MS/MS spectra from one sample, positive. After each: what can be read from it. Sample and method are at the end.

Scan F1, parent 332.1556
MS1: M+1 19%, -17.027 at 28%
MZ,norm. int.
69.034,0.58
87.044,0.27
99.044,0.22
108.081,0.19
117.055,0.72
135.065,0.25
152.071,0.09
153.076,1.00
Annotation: Composition C11H26NO10+; not identified further. tR 8.4 min. Energy setting: 30.
Peaks: 153.076 = C5H13O5+; 152.071 = C8H10NO2+; 135.065 = C5H11O4+; 117.055 = C5H9O3+; 99.044 = C5H7O2+; 87.044 = C4H7O2+; 69.034 = C4H5O+

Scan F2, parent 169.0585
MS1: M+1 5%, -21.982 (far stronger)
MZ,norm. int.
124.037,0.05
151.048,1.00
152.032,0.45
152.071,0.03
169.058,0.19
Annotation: Glutamine, NC(=O)CCC(N)C(=O)O; C5H10N2O3, [M+Na]+. No standard was run. Likely class: Carboxylic acids and derivatives. tR 8.4 min. Energy setting: 30.
Peaks: 169.058 = C5H10N2NaO3+ (precursor); 152.032 = C5H7NNaO3+ (loss of NH3); 151.048 = C5H8N2NaO2+ (loss of H2O); 124.037 = C4H7NNaO2+ (loss of CH3NO)
Ranked candidates for C5H10N2O3 [M+Na]+: Glutamine, NC(=O)CCC(N)C(=O)O, p=0.94; none of these, p=0.06

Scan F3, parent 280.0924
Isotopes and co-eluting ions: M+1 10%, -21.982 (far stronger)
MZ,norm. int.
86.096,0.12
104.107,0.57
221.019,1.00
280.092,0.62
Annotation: Glycero-3-phosphocholine, C[N+](C)(C)CCOP(=O)([O-])OCC(O)CO; C8H20NO6P, [M+Na]+. No standard was run. Likely class: Glycerophospholipids. tR 8.4 min. Energy setting: 30.
Peaks: 280.092 = C8H20NNaO6P+ (precursor); 221.019 = C5H11NaO6P+ (loss of C3H9N); 104.107 = C5H14NO+ choline; 86.096 = C5H12N+
Ranked candidates for C8H20NO6P [M+Na]+: Glycero-3-phosphocholine, C[N+](C)(C)CCOP(=O)([O-])OCC(O)CO, p=0.98; none of these, p=0.02

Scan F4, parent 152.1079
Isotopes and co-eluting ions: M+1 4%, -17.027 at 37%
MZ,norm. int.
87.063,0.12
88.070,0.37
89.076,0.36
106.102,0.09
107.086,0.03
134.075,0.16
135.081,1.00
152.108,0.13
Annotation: Unassigned. tR 8.5 min. Energy setting: 30.

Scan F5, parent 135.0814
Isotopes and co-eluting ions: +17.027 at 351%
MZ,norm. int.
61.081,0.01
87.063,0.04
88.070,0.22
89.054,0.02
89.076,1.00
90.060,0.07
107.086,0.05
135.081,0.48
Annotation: Unknown. tR 8.5 min. Energy setting: 30.

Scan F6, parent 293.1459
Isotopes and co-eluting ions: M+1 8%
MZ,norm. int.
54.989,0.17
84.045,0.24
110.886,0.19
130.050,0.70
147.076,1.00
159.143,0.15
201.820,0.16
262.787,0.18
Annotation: Composition C10H21N4O6+; not identified further. tR 8.5 min. Energy setting: 30.
Peaks: 147.076 = C5H11N2O3+; 130.050 = C5H8NO3+; 84.045 = C4H6NO+

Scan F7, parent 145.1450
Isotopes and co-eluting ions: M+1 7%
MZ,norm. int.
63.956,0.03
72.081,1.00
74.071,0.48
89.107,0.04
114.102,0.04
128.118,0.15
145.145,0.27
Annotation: C6H17N4+; most likely C6H16N4 as [M+H]+. No structure assigned. Likely class: Organonitrogen compounds. tR 8.5 min. Energy setting: 30.
Peaks: 145.145 = C6H17N4+ (precursor); 128.118 = C6H14N3+ (loss of NH3); 114.102 = C5H12N3+ (loss of CH5N); 72.081 = C4H10N+ (loss of C2H7N3)
Ranked candidates for C6H16N4 [M+H]+: N6-Methylagmatine, CNC(=N)NCCCCN, p=0.34; none of these, p=0.66

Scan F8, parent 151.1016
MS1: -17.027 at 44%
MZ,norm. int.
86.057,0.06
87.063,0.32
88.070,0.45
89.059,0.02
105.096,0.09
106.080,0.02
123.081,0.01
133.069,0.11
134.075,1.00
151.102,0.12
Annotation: Unknown. tR 8.5 min. Energy setting: 30.

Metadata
Organism or sample type: Arabidopsis thaliana
Instrument: Thermo Q Exactive HF hybrid Orbitrap
Material: plant tissue
Method: HILIC amide, positive mode
Dataset: Arabidopsis Nit1 knockout metabolomics
Repository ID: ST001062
